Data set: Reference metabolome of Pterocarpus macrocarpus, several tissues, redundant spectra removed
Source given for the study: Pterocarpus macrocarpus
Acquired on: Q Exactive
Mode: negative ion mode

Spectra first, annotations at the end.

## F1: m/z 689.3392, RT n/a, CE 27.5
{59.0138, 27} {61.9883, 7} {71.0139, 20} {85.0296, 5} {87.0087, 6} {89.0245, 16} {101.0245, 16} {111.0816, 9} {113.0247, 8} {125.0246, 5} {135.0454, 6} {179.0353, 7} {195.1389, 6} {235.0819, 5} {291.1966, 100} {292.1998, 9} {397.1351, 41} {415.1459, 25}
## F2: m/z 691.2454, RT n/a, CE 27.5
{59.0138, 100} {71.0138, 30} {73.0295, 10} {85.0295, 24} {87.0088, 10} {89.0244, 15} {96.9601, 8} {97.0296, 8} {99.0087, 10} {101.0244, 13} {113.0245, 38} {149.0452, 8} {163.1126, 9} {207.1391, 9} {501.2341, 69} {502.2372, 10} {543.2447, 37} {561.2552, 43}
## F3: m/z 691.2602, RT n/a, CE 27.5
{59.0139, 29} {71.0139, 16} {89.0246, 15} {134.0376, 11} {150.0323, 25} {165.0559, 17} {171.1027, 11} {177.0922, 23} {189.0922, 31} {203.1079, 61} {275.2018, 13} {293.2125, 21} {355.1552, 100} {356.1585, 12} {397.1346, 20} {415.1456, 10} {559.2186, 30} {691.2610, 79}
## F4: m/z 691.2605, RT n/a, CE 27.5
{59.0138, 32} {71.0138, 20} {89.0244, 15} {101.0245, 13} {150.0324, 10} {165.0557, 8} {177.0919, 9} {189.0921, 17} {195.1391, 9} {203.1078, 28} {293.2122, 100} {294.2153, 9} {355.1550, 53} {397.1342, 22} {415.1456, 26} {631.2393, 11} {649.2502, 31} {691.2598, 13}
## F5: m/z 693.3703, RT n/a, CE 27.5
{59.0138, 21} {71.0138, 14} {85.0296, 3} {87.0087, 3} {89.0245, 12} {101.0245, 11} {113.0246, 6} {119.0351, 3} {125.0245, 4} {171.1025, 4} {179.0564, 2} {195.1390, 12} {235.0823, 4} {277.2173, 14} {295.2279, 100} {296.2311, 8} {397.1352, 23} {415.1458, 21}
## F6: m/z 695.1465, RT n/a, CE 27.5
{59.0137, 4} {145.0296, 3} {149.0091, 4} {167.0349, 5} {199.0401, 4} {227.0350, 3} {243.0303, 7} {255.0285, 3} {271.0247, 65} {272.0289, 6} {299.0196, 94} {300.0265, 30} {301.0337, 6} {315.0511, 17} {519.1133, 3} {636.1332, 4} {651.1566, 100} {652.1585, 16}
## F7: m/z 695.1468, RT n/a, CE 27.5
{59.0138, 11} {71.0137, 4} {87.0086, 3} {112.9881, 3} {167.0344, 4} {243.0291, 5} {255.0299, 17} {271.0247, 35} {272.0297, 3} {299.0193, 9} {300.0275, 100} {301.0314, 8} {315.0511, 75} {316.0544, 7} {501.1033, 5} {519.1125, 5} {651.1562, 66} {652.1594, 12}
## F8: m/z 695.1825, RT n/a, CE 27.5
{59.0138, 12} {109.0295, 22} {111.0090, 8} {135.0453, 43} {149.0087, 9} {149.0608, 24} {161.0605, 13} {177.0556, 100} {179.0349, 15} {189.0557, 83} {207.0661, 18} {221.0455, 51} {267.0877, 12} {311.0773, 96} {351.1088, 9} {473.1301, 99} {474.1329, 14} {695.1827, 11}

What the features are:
F1 (689.3392): Ion formula C33H53O15-; adduct and structure open.
Annotated peaks: 415.1459 C15H27O13- | 397.1351 C15H25O12- | 291.1966 C18H27O3- | 195.1389 C12H19O2- | 179.0353 C9H7O4- | 135.0454 C8H7O2- | 125.0246 C6H5O3- | 113.0247 C5H5O3- | 111.0816 C7H11O- | 101.0245 C4H5O3- | 89.0245 C3H5O3- | 87.0087 C3H3O3- | 85.0296 C4H5O2- | 71.0139 C3H3O2- | 59.0138 C2H3O2-
F2 (691.2454): Tentative composition C30H43O18-.
Annotated peaks: 561.2552 C26H41O13- | 543.2447 C26H39O12- | 501.2341 C24H37O11- | 207.1391 C13H19O2- | 163.1126 C11H15O- | 149.0452 C5H9O5- | 113.0245 C5H5O3- | 101.0244 C4H5O3- | 99.0087 C4H3O3- | 97.0296 C5H5O2- | 89.0244 C3H5O3- | 87.0088 C3H3O3- | 85.0295 C4H5O2- | 73.0295 C3H5O2- | 71.0138 C3H3O2- | 59.0138 C2H3O2-
F3 (691.2602): Likely formula C34H44O15 ([M-H]-, ion C34H43O15-).
Annotated peaks: 691.2610 precursor | 559.2186 C29H35O11- | 355.1552 C21H23O5- | 293.2125 C18H29O3- | 275.2018 C18H27O2- | 203.1079 C13H15O2- | 189.0922 C12H13O2- | 177.0922 C11H13O2- | 171.1027 C9H15O3- | 165.0559 C9H9O3- | 150.0323 C8H6O3-• | 134.0376 C8H6O2-• | 89.0246 C3H5O3- | 71.0139 C3H3O2- | 59.0139 C2H3O2-
F4 (691.2605): Ion formula C34H43O15-; adduct and structure open.
Annotated peaks: 691.2598 precursor | 649.2502 C32H41O14- | 415.1456 C15H27O13- | 355.1550 C21H23O5- | 293.2122 C18H29O3- | 203.1078 C13H15O2- | 195.1391 C12H19O2- | 189.0921 C12H13O2- | 177.0919 C11H13O2- | 165.0557 C9H9O3- | 150.0324 C8H6O3-• | 101.0245 C4H5O3- | 89.0244 C3H5O3- | 71.0138 C3H3O2- | 59.0138 C2H3O2-
F5 (693.3703): Tentative composition C33H57O15-.
Annotated peaks: 415.1458 C15H27O13- | 397.1352 C15H25O12- | 295.2279 C18H31O3- | 277.2173 C18H29O2- | 195.1390 C12H19O2- | 171.1025 C9H15O3- | 113.0246 C5H5O3- | 101.0245 C4H5O3- | 89.0245 C3H5O3- | 71.0138 C3H3O2- | 59.0138 C2H3O2-
F6 (695.1465): Likely formula C30H32O19 ([M-H]-, ion C30H31O19-). Class: Flavonoids.
Annotated peaks: 651.1566 C29H31O17- | 315.0511 C16H11O7- | 243.0303 C13H7O5- | 199.0401 C12H7O3- | 167.0349 C8H7O4- | 59.0137 C2H3O2-
F7 (695.1468): Likely formula C30H32O19 ([M-H]-, ion C30H31O19-). Class: Flavonoids.
Annotated peaks: 315.0511 C16H11O7- | 300.0275 C15H8O7-• | 71.0137 C3H3O2- | 59.0138 C2H3O2-
Ranked candidates for C30H32O19 [M-H]-: Quercetin 3-(6''-malonylneohesperidoside), CC1OC(OC2C(Oc3c(-c4ccc(O)c(O)c4)oc4cc(O)cc(O)c4c3=O)OC(COC(=O)CC(=O)O)C(O)C2O)C(O)C(O)C1O, p=0.49 | other, p=0.51
F8 (695.1825): Ion formula C31H35O18-; adduct and structure open.
Annotated peaks: 695.1827 precursor | 473.1301 C20H25O13- | 351.1088 C17H19O8- | 311.0773 C14H15O8- | 267.0877 C13H15O6- | 221.0455 C11H9O5- | 207.0661 C11H11O4- | 189.0557 C11H9O3- | 179.0349 C9H7O4- | 177.0556 C10H9O3- | 161.0605 C10H9O2- | 149.0608 C9H9O2- | 149.0087 C4H5O6- | 135.0453 C8H7O2- | 111.0090 C5H3O3- | 109.0295 C6H5O2- | 59.0138 C2H3O2-
